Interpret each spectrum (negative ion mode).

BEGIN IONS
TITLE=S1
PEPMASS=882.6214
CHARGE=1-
295.2641 87 C19H35O2-
296.2675 8
305.2484 100 C20H33O2-
306.2517 7
520.3383 4
808.5852 30 C46H83NO8P- (C3H6O2 lost)
809.5858 5
END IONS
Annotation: Level 3: PC 19:1_20:3 | C47H86NO8P | [M+CH3COO]-. tR 13.7 min. Energy setting: 30.

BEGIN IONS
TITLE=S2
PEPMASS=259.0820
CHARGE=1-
55.0203 10
57.0345 16 C3H5O-
59.0138 45 C2H3O2-
73.0298 16 C3H5O2- (C8H10O5 lost)
79.9251 10
87.0087 100 C3H3O3- (C8H12O4 lost)
99.0452 16 C5H7O2- (C6H8O5 lost)
111.0811 14 C7H11O- (C4H4O6 lost)
113.0603 17 C6H9O2- (C5H6O5 lost)
136.1152 11
143.0717 23 C7H11O3- (C4H4O4 lost)
155.0715 13 C8H11O3- (C3H4O4 lost)
241.2386 10
259.0840 22 precursor
END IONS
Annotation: Ion formula C11H15O7-; adduct and structure open. Confidence 0.99. tR 13.7 min. Energy setting: 30.

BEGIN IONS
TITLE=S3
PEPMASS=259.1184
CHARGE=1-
59.0139 61 C2H3O2-
73.0289 12 C3H5O2- (C9H14O4 lost)
87.0086 97 C3H3O3- (C9H16O3 lost)
239.9165 13
259.1191 100 precursor
END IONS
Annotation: Ion formula C12H19O6-; adduct and structure open. Confidence 0.99. tR 13.7 min. Energy setting: 30.

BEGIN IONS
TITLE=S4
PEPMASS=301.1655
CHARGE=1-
59.0139 100 C2H3O2-
87.0086 27 C3H3O3-
99.0450 22 C5H7O2-
267.2713 18
301.1677 29 precursor
END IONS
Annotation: Ion formula C15H25O6-; adduct and structure open. Confidence 0.99. tR 13.7 min. Energy setting: 30.

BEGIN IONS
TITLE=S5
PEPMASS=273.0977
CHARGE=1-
57.0346 25 C3H5O-
59.0139 92 C2H3O2-
73.0297 22 C3H5O2-
87.0086 59 C3H3O3- (C9H14O4 lost)
125.0988 26
213.0769 100 C10H13O5- (C2H4O2 lost)
273.0981 71 precursor
END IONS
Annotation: Ion formula C12H17O7-; adduct and structure open. Confidence 0.99. tR 13.7 min. Energy setting: 30.

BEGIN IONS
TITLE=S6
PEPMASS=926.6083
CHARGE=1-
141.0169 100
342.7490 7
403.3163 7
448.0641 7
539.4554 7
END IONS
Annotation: Not annotated. tR 13.7 min. Energy setting: 30.

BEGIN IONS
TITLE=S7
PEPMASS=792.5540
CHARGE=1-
303.2321 100 C20H31O2-
309.2798 19 C20H37O2-
432.6914 11
461.7096 11
506.3238 13 C25H49NO7P-
611.4676 11 C39H63O5- (C6H16NO3P lost)
END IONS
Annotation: C45H79NO8P-; most likely C45H80NO8P as [M-H]-. No structure assigned. Class: Glycerophospholipids. Confidence 0.97. tR 13.7 min. Energy setting: 30.

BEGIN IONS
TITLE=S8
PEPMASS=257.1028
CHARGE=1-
51.0252 43
57.0348 66 C3H5O-
59.0139 63 C2H3O2- (C10H14O4 lost)
66.9883 46
73.0294 53 C3H5O2- (C9H12O4 lost)
87.0088 98 C3H3O3- (C9H14O3 lost)
146.0907 51
153.0917 88 C9H13O2- (C3H4O4 lost)
257.1066 100
END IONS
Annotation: Ion formula C12H17O6-; adduct and structure open. Confidence 0.99. tR 13.7 min. Energy setting: 30.

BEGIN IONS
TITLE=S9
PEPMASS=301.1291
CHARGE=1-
56.0123 17
57.0344 22 C3H5O-
59.0137 100 C2H3O2-
85.1010 16
87.0085 28 C3H3O3-
99.0455 27 C5H7O2-
END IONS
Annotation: Ion formula C14H21O7-; adduct and structure open. Confidence 0.98. tR 13.7 min. Energy setting: 30.

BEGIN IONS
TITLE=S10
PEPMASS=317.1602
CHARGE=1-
57.0345 28 C3H5O-
59.0137 100 C2H3O2-
87.0087 36 C3H3O3-
99.0452 50 C5H7O2-
268.7853 14
317.1606 29 precursor
END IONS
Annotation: Ion formula C15H25O7-; adduct and structure open. Confidence 0.94. tR 13.7 min. Energy setting: 30.

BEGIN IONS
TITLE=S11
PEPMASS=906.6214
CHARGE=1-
119.9898 5
121.0290 10 C7H5O2-
139.0117 5
189.8461 6
257.2286 16
274.1581 6 C13H25NO3P-
301.2176 100 C20H29O2-
302.2205 5
323.2963 57 C21H39O2-
461.0602 6
548.3715 11 C28H55NO7P-
832.5834 22 C48H83NO8P- (C3H6O2 lost)
END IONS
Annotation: [M+CH3COO]- of PC 20:5_21:1, C49H86NO8P (rule-based lipid annotation). tR 13.7 min. Energy setting: 30.

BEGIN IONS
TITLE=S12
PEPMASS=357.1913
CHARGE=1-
59.0139 100 C2H3O2-
65.9966 28
73.0289 28 C3H5O2-
79.0048 27
87.0087 42 C3H3O3-
100.0255 27
357.1886 38 precursor
END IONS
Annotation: Ion formula C18H29O7-; adduct and structure open. Confidence 0.98. tR 13.7 min. Energy setting: 30.

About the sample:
Sample origin: Caenorhabditis elegans
MS platform: Thermo Orbitrap ID-X Tribrid
Sample metadata: genotype: wild type; medium: NGM plates with OP50, 51 mM NaCl; material: whole worms (day 1 adults); method: negative mode lipidomics, C18; time: day 1 adult; chromatography: Reversed phase; Thermo Accucore Vanquish C18+ UHPLC (100 x 2.1mm, 1.5um)
Dataset: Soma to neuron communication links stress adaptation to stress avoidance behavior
